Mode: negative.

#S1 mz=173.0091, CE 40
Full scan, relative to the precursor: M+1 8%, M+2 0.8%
Mz = 57.035, int = 8, annotation = C3H5O- loss of C3O5
Mz = 67.019, int = 11, annotation = C4H3O- loss of C2H2O5
Mz = 85.030, int = 15, annotation = C4H5O2- loss of C2O4
Mz = 111.009, int = 100, annotation = C5H3O3- loss of CH2O3
Mz = 129.020, int = 4
Mz = 154.948, int = 16
ID: Likely formula C6H6O6 ([M-H]-, ion C6H5O6-). It comes off at 6.5 min.
Candidates, with the chance of each: Aconitic acid, O=C(O)C=C(CC(=O)O)C(=O)O as [M-H]-, p=0.30 | Citric acid, O=C(O)CC(O)(CC(=O)O)C(=O)O as [M-H-H2O]-, p=0.06 | 4-hydroxy-2,6-dioxooxane-4-carboxylic acid, O=C1CC(O)(C(=O)O)CC(=O)O1 as [M-H]- (in silico), p=0.04 | 3,4-dihydroxyhexa-2,4-dienedioic acid, O=C(O)C=C(O)C(O)=CC(=O)O as [M-H]-, p=0.04 | 5-oxooxolane-2,3-dicarboxylic acid, O=C1CC(C(=O)O)C(C(=O)O)O1 as [M-H]-, p=0.04 | not listed, p=0.52

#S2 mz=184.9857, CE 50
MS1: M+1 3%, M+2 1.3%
Mz = 78.959, int = 100, annotation = O3P- loss of C3H6O4
Mz = 84.024, int = 2
Mz = 96.970, int = 79, annotation = H2O4P- loss of C3H4O3
Mz = 100.934, int = 3
Mz = 120.048, int = 2
Mz = 140.966, int = 4
Mz = 184.986, int = 8, annotation = C3H6O7P- precursor
ID: Likely formula C3H7O7P ([M-H]-, ion C3H6O7P-). It comes off at 6.4 min.
Candidates for C3H7O7P [M-H]-, with the chance of each: 3-phosphoglyceric acid, O=C(O)C(O)COP(=O)(O)O, p=0.30 | 2-phosphoglyceric acid, O=C(O)C(CO)OP(=O)(O)O, p=0.25 | phosphono 2,3-dihydroxypropanoate, O=C(OP(=O)(O)O)C(O)CO, p=0.07 | not listed, p=0.38

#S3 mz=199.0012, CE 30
Mz = 78.959, int = 100, annotation = O3P- loss of C4H8O4
Mz = 79.895, int = 7
Mz = 96.970, int = 80, annotation = H2O4P- loss of C4H6O3
ID: Likely formula C4H9O7P ([M-H]-, ion C4H8O7P-). It comes off at 6.1 min.
Candidates for C4H9O7P [M-H]-, with the chance of each: Erythrose 4-phosphate, O=CC(O)C(O)COP(=O)(O)O, p=0.41 | not listed, p=0.59

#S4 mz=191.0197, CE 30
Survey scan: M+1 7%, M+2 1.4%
Mz = 57.035, int = 6, annotation = C3H5O- loss of C3H2O6
Mz = 85.030, int = 29, annotation = C4H5O2- loss of C2H2O5
Mz = 87.009, int = 43, annotation = C3H3O3- loss of C3H4O4
Mz = 111.009, int = 100, annotation = C5H3O3- loss of CH4O4
Mz = 129.019, int = 7, annotation = C5H5O4- loss of CH2O3
Mz = 173.009, int = 4, annotation = C6H5O6- loss of H2O
Mz = 191.020, int = 28, annotation = C6H7O7- precursor
ID: C6H8O7, seen as [M-H]-. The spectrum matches Citric acid, O=C(O)CC(O)(CC(=O)O)C(=O)O (MSI level 2). Class: Organic acids and derivatives / Carboxylic acids and derivatives. It comes off at 6.1 min.

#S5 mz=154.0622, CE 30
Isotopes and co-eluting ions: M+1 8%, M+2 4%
Mz = 72.009, int = 10, annotation = C2H2NO2- loss of C4H6N2
Mz = 78.959, int = 10
Mz = 80.038, int = 8, annotation = C4H4N2-•
Mz = 93.046, int = 35, annotation = C5H5N2- loss of CH3NO2
Mz = 96.960, int = 19
Mz = 112.051, int = 8, annotation = C4H6N3O- loss of C2H2O
Mz = 136.051, int = 8, annotation = C6H6N3O- loss of H2O
Mz = 137.036, int = 28, annotation = C6H5N2O2- loss of NH3
Mz = 137.180, int = 8
Mz = 154.062, int = 100, annotation = C6H8N3O2- precursor
ID: The ion is C6H8N3O2-. Likely class: Carboxylic acids and derivatives. It comes off at 5.9 min.

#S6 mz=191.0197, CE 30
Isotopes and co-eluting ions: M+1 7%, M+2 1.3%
Mz = 57.035, int = 6, annotation = C3H5O- loss of C3H2O6
Mz = 85.030, int = 28, annotation = C4H5O2- loss of C2H2O5
Mz = 87.009, int = 43, annotation = C3H3O3- loss of C3H4O4
Mz = 111.009, int = 100, annotation = C5H3O3- loss of CH4O4
Mz = 129.020, int = 7, annotation = C5H5O4- loss of CH2O3
Mz = 130.999, int = 2, annotation = C4H3O5- (piece *C(O)(CC(=O)O)C(=O)O)
Mz = 173.009, int = 4, annotation = C6H5O6- loss of H2O
Mz = 191.020, int = 28, annotation = C6H7O7- precursor
ID: Putatively Citric acid (C6H8O7, [M-H]-): O=C(O)CC(O)(CC(=O)O)C(=O)O. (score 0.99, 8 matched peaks). It comes off at 6.2 min.

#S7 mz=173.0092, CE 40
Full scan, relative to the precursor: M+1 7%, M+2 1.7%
Mz = 57.035, int = 9, annotation = C3H5O- loss of C3O5
Mz = 67.019, int = 9, annotation = C4H3O- loss of C2H2O5
Mz = 85.029, int = 16, annotation = C4H5O2- loss of C2O4
Mz = 111.009, int = 100, annotation = C5H3O3- loss of CH2O3
Mz = 129.020, int = 3
Mz = 145.134, int = 2
Mz = 154.947, int = 24
ID: The ion is C6H5O6-. It comes off at 6.1 min.

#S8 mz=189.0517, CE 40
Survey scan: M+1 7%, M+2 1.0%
Mz = 57.035, int = 8, annotation = C3H5O- loss of C3H4N2O4
Mz = 67.019, int = 5, annotation = C4H3O- loss of C2H6N2O4
Mz = 85.030, int = 31, annotation = C4H5O2- loss of C2H4N2O3
Mz = 87.009, int = 55, annotation = C3H3O3- loss of C3H6N2O2
Mz = 111.009, int = 100, annotation = C5H3O3- loss of CH6N2O2
Mz = 129.020, int = 6, annotation = C5H5O4- loss of CH4N2O
Mz = 173.009, int = 2
ID: Likely formula C6H10N2O5 ([M-H]-, ion C6H9N2O5-). It comes off at 6.0 min.
Candidates for C6H10N2O5 [M-H]-, with the chance of each: 2-(2-amino-2-iminoethyl)-2-hydroxybutanedioic acid, N=C(N)CC(O)(CC(=O)O)C(=O)O, p=0.44 | CC(O)(CC(=O)OC(=N)N)C(=O)O (in silico), p=0.04 | not listed, p=0.52

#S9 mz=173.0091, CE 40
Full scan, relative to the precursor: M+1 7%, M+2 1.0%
Mz = 57.035, int = 8, annotation = C3H5O- loss of C3O5
Mz = 67.019, int = 12, annotation = C4H3O- loss of C2H2O5
Mz = 85.030, int = 15, annotation = C4H5O2- loss of C2O4
Mz = 111.009, int = 100, annotation = C5H3O3- loss of CH2O3
Mz = 129.019, int = 5, annotation = C5H5O4- loss of CO2
Mz = 154.947, int = 28
ID: The ion is C6H5O6-. It comes off at 6.3 min.

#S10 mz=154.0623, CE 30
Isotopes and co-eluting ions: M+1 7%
Mz = 67.938, int = 2
Mz = 72.009, int = 8, annotation = C2H2NO2- loss of C4H6N2
Mz = 76.086, int = 2
Mz = 80.038, int = 4, annotation = C4H4N2-•
Mz = 81.046, int = 7, annotation = C4H5N2- (piece *Cc1cnc[nH]1)
Mz = 93.046, int = 34, annotation = C5H5N2- loss of CH3NO2
Mz = 94.054, int = 2
Mz = 108.058, int = 5, annotation = C5H6N3- loss of CH2O2
Mz = 109.041, int = 3, annotation = C5H5N2O- loss of CH3NO
Mz = 110.072, int = 11, annotation = C5H8N3- loss of CO2
Mz = 136.052, int = 5, annotation = C6H6N3O- loss of H2O
Mz = 137.036, int = 20, annotation = C6H5N2O2- loss of NH3
Mz = 154.062, int = 100, annotation = C6H8N3O2- precursor
ID: Level 2: histidine | C6H9N3O2 | [M-H]- | NC(Cc1cnc[nH]1)C(=O)O Regioisomers cannot be ruled out by MS2. Compound class: Carboxylic acids and derivatives. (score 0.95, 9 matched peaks). It comes off at 6.0 min.

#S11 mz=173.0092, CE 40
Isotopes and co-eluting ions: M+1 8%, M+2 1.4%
Mz = 55.023, int = 3
Mz = 57.035, int = 9, annotation = C3H5O- loss of C3O5
Mz = 59.014, int = 4
Mz = 67.019, int = 10, annotation = C4H3O- loss of C2H2O5
Mz = 76.970, int = 3
Mz = 85.030, int = 17, annotation = C4H5O2- loss of C2O4
Mz = 111.009, int = 100, annotation = C5H3O3- loss of CH2O3
Mz = 129.021, int = 3
Mz = 154.947, int = 31
ID: Likely formula C6H6O6 ([M-H]-, ion C6H5O6-). It comes off at 6.2 min.
Candidates, with the chance of each: Aconitic acid, O=C(O)C=C(CC(=O)O)C(=O)O as [M-H]-, p=0.30 | Citric acid, O=C(O)CC(O)(CC(=O)O)C(=O)O as [M-H-H2O]-, p=0.06 | 4-hydroxy-2,6-dioxooxane-4-carboxylic acid, O=C1CC(O)(C(=O)O)CC(=O)O1 as [M-H]- (in silico), p=0.04 | 3,4-dihydroxyhexa-2,4-dienedioic acid, O=C(O)C=C(O)C(O)=CC(=O)O as [M-H]-, p=0.04 | 5-oxooxolane-2,3-dicarboxylic acid, O=C1CC(C(=O)O)C(C(=O)O)O1 as [M-H]-, p=0.04 | not listed, p=0.52

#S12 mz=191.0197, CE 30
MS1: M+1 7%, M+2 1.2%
Mz = 57.035, int = 7, annotation = C3H5O- loss of C3H2O6
Mz = 85.030, int = 28, annotation = C4H5O2- loss of C2H2O5
Mz = 87.009, int = 44, annotation = C3H3O3- loss of C3H4O4
Mz = 111.009, int = 100, annotation = C5H3O3- loss of CH4O4
Mz = 129.019, int = 8, annotation = C5H5O4- loss of CH2O3
Mz = 173.009, int = 4, annotation = C6H5O6- loss of H2O
Mz = 191.020, int = 29, annotation = C6H7O7- precursor
ID: C6H8O7, seen as [M-H]-. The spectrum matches Citric acid, O=C(O)CC(O)(CC(=O)O)C(=O)O (MSI level 2). It comes off at 5.9 min.

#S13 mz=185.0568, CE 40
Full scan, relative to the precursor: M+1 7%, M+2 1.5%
Mz = 65.073, int = 3
Mz = 74.025, int = 44, annotation = C2H4NO2- loss of C5H5NO2
Mz = 82.030, int = 6, annotation = C4H4NO- loss of C3H5NO3
Mz = 84.046, int = 5, annotation = C4H6NO- loss of C3H3NO3
Mz = 89.027, int = 3
Mz = 99.057, int = 5, annotation = C4H7N2O- loss of C3H2O3
Mz = 102.133, int = 3
Mz = 123.057, int = 7, annotation = C6H7N2O- loss of CH2O3
Mz = 128.035, int = 100, annotation = C5H6NO3- loss of C2H3NO
Mz = 141.067, int = 17, annotation = C6H9N2O2- loss of CO2
Mz = 185.058, int = 19, annotation = C7H9N2O4- precursor
ID: The ion is C7H9N2O4-. It comes off at 6.0 min.

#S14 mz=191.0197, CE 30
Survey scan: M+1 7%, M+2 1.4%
Mz = 57.035, int = 6, annotation = C3H5O- loss of C3H2O6
Mz = 67.019, int = 2, annotation = C4H3O- loss of C2H4O6
Mz = 85.030, int = 26, annotation = C4H5O2- loss of C2H2O5
Mz = 87.009, int = 42, annotation = C3H3O3- loss of C3H4O4
Mz = 111.009, int = 100, annotation = C5H3O3- loss of CH4O4
Mz = 129.019, int = 7, annotation = C5H5O4- loss of CH2O3
Mz = 173.009, int = 3, annotation = C6H5O6- loss of H2O
Mz = 191.020, int = 28, annotation = C6H7O7- precursor
ID: Level 2: Citric acid | C6H8O7 | [M-H]- | OC(=O)CC(O)(CC(=O)O)C(=O)O Stereochemistry is not determined. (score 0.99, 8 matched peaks). It comes off at 6.5 min.

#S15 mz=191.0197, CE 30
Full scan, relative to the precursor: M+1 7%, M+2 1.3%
Mz = 57.035, int = 6, annotation = C3H5O- loss of C3H2O6
Mz = 85.030, int = 26, annotation = C4H5O2- loss of C2H2O5
Mz = 87.009, int = 43, annotation = C3H3O3- loss of C3H4O4
Mz = 111.009, int = 100, annotation = C5H3O3- loss of CH4O4
Mz = 129.019, int = 7, annotation = C5H5O4- loss of CH2O3
Mz = 173.009, int = 4, annotation = C6H5O6- loss of H2O
Mz = 191.020, int = 28, annotation = C6H7O7- precursor
ID: [M-H]- of Citric acid (C6H8O7); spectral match. OC(=O)CC(O)(CC(=O)O)C(=O)O. Compound class: Carboxylic acids and derivatives. It comes off at 6.3 min.

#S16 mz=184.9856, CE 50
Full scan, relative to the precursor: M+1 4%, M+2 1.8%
Mz = 78.959, int = 100, annotation = O3P- loss of C3H6O4
Mz = 96.009, int = 3
Mz = 96.970, int = 80, annotation = H2O4P- loss of C3H4O3
Mz = 98.954, int = 2
Mz = 100.934, int = 3
Mz = 113.036, int = 31
Mz = 140.965, int = 5
Mz = 184.986, int = 5, annotation = C3H6O7P- precursor
ID: Likely formula C3H7O7P ([M-H]-, ion C3H6O7P-). It comes off at 6.3 min.
Candidates for C3H7O7P [M-H]-, with the chance of each: 3-phosphoglyceric acid, O=C(O)C(O)COP(=O)(O)O, p=0.30 | 2-phosphoglyceric acid, O=C(O)C(CO)OP(=O)(O)O, p=0.25 | phosphono 2,3-dihydroxypropanoate, O=C(OP(=O)(O)O)C(O)CO, p=0.07 | not listed, p=0.38

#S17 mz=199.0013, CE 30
Mz = 78.959, int = 100, annotation = O3P- loss of C4H8O4
Mz = 96.970, int = 13, annotation = H2O4P- loss of C4H6O3
Mz = 169.194, int = 2
ID: Likely formula C4H9O7P ([M-H]-, ion C4H8O7P-). It comes off at 5.9 min.
Candidates for C4H9O7P [M-H]-, with the chance of each: Erythrose 4-phosphate, O=CC(O)C(O)COP(=O)(O)O, p=0.21 | not listed, p=0.79

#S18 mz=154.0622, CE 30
Mz = 93.046, int = 33, annotation = C5H5N2- loss of CH3NO2
Mz = 93.953, int = 15
Mz = 112.052, int = 22, annotation = C4H6N3O- loss of C2H2O
Mz = 137.036, int = 26, annotation = C6H5N2O2- loss of NH3
Mz = 141.130, int = 16
Mz = 154.062, int = 100, annotation = C6H8N3O2- precursor
ID: The ion is C6H8N3O2-. It comes off at 6.4 min.

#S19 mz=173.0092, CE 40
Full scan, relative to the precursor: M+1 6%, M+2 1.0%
Mz = 57.035, int = 7, annotation = C3H5O- loss of C3O5
Mz = 67.019, int = 10, annotation = C4H3O- loss of C2H2O5
Mz = 85.030, int = 17, annotation = C4H5O2- loss of C2O4
Mz = 111.009, int = 100, annotation = C5H3O3- loss of CH2O3
Mz = 129.020, int = 6, annotation = C5H5O4- loss of CO2
Mz = 154.947, int = 20
ID: The ion is C6H5O6-. Likely class: Carboxylic acids and derivatives. It comes off at 5.9 min.

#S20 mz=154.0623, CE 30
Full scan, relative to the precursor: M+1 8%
Mz = 53.005, int = 9
Mz = 73.967, int = 8
Mz = 81.046, int = 9, annotation = C4H5N2- loss of C2H3NO2
Mz = 88.000, int = 9
Mz = 93.046, int = 31, annotation = C5H5N2- loss of CH3NO2
Mz = 112.052, int = 9, annotation = C4H6N3O- loss of C2H2O
Mz = 137.036, int = 22, annotation = C6H5N2O2- loss of NH3
Mz = 142.843, int = 9
Mz = 154.063, int = 100, annotation = C6H8N3O2- precursor
ID: The ion is C6H8N3O2-. It comes off at 6.2 min.

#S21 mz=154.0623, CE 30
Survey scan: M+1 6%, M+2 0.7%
Mz = 56.893, int = 1
Mz = 67.030, int = 3, annotation = C3H3N2- loss of C3H5NO2
Mz = 72.009, int = 5, annotation = C2H2NO2- loss of C4H6N2
Mz = 80.038, int = 5, annotation = C4H4N2-•
Mz = 81.046, int = 6, annotation = C4H5N2- (piece *Cc1cnc[nH]1)
Mz = 93.046, int = 38, annotation = C5H5N2- loss of CH3NO2
Mz = 108.057, int = 4, annotation = C5H6N3- loss of CH2O2
Mz = 109.041, int = 3, annotation = C5H5N2O- loss of CH3NO
Mz = 110.073, int = 10, annotation = C5H8N3- loss of CO2
Mz = 136.052, int = 9, annotation = C6H6N3O- loss of H2O
Mz = 137.036, int = 23, annotation = C6H5N2O2- loss of NH3
Mz = 154.062, int = 100, annotation = C6H8N3O2- precursor
ID: histidine, C6H9N3O2, [M-H]-, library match (level 2). SMILES NC(Cc1cnc[nH]1)C(=O)O. (Organic acids and derivatives / Carboxylic acids and derivatives). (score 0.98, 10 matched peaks). It comes off at 6.1 min.

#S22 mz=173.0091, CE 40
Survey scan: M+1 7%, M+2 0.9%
Mz = 57.035, int = 8, annotation = C3H5O- loss of C3O5
Mz = 67.019, int = 11, annotation = C4H3O- loss of C2H2O5
Mz = 85.030, int = 14, annotation = C4H5O2- loss of C2O4
Mz = 100.926, int = 5
Mz = 111.009, int = 100, annotation = C5H3O3- loss of CH2O3
Mz = 129.019, int = 3
Mz = 154.948, int = 41
ID: Likely formula C6H6O6 ([M-H]-, ion C6H5O6-). Likely class: Carboxylic acids and derivatives. It comes off at 6.4 min.
Candidates, with the chance of each: Aconitic acid, O=C(O)C=C(CC(=O)O)C(=O)O as [M-H]-, p=0.30 | Citric acid, O=C(O)CC(O)(CC(=O)O)C(=O)O as [M-H-H2O]-, p=0.06 | 4-hydroxy-2,6-dioxooxane-4-carboxylic acid, O=C1CC(O)(C(=O)O)CC(=O)O1 as [M-H]- (in silico), p=0.04 | 3,4-dihydroxyhexa-2,4-dienedioic acid, O=C(O)C=C(O)C(O)=CC(=O)O as [M-H]-, p=0.04 | 5-oxooxolane-2,3-dicarboxylic acid, O=C1CC(C(=O)O)C(C(=O)O)O1 as [M-H]-, p=0.04 | not listed, p=0.52

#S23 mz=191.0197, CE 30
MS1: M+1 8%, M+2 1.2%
Mz = 57.035, int = 5, annotation = C3H5O- loss of C3H2O6
Mz = 85.030, int = 28, annotation = C4H5O2- loss of C2H2O5
Mz = 87.009, int = 43, annotation = C3H3O3- loss of C3H4O4
Mz = 111.009, int = 100, annotation = C5H3O3- loss of CH4O4
Mz = 129.019, int = 6, annotation = C5H5O4- loss of CH2O3
Mz = 173.009, int = 4, annotation = C6H5O6- loss of H2O
Mz = 191.020, int = 28, annotation = C6H7O7- precursor
ID: [M-H]- of Citric acid (C6H8O7); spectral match. O=C(O)CC(O)(CC(=O)O)C(=O)O. Belongs to Organic acids and derivatives / Carboxylic acids and derivatives. It comes off at 6.0 min.

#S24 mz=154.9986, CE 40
Mz = 67.019, int = 41, annotation = C4H3O- loss of C2O4
Mz = 79.041, int = 9
Mz = 83.014, int = 17, annotation = C4H3O2- loss of C2O3
Mz = 96.970, int = 11
Mz = 109.040, int = 11
Mz = 111.009, int = 100, annotation = C5H3O3- loss of CO2
ID: Likely formula C6H4O5 ([M-H]-, ion C6H3O5-). It comes off at 6.5 min.
Candidates for C6H4O5 [M-H]-, with the chance of each: 2,5-Furandicarboxylic acid, O=C(O)c1ccc(C(=O)O)o1, p=0.27 | 2-hydroxy-6-oxopyran-4-carboxylic acid, O=C(O)c1cc(O)oc(=O)c1, p=0.21 | 2,6-dioxo-3H-pyran-3-carboxylic acid, O=C1C=CC(C(=O)O)C(=O)O1, p=0.07 | 2-(2,5-dioxofuran-3-yl)acetic acid, O=C(O)CC1=CC(=O)OC1=O, p=0.07 | not listed, p=0.38

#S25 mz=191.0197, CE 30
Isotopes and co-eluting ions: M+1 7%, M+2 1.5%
Mz = 57.035, int = 6, annotation = C3H5O- loss of C3H2O6
Mz = 85.029, int = 27, annotation = C4H5O2- loss of C2H2O5
Mz = 87.009, int = 42, annotation = C3H3O3- loss of C3H4O4
Mz = 111.009, int = 100, annotation = C5H3O3- loss of CH4O4
Mz = 129.019, int = 7, annotation = C5H5O4- loss of CH2O3
Mz = 173.009, int = 4, annotation = C6H5O6- loss of H2O
Mz = 191.020, int = 27, annotation = C6H7O7- precursor
ID: Level 2: Citric acid | C6H8O7 | [M-H]- | O=C(O)CC(O)(CC(=O)O)C(=O)O. Class: Carboxylic acids and derivatives. It comes off at 6.4 min.

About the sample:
Mass spectrometer: Thermo Orbitrap Exploris 120
Preparation in this study: Cells extracted with cold 80% methanol, sonicated, dried and reconstituted. HILIC (Z-HILIC) LC with Orbitrap Exploris 120, negative ESI, full scan m/z 70-1050 at 120000 resolution, data-dependent MS2.
Sample metadata: run type: pooled QC; chromatography: HILIC; Atlantis Premier BEH Z-HILIC Column (2.1 × 100 mm, 1.7 μm); material: Tumor cells
Study: Metabolic Flux Analysis of Glycolysis and the Pentose Phosphate Pathway Using U-¹³C-Glucose Stable Isotope Tracing in Wild-type and sgTIGAR HT-29 Cl.16E Cells
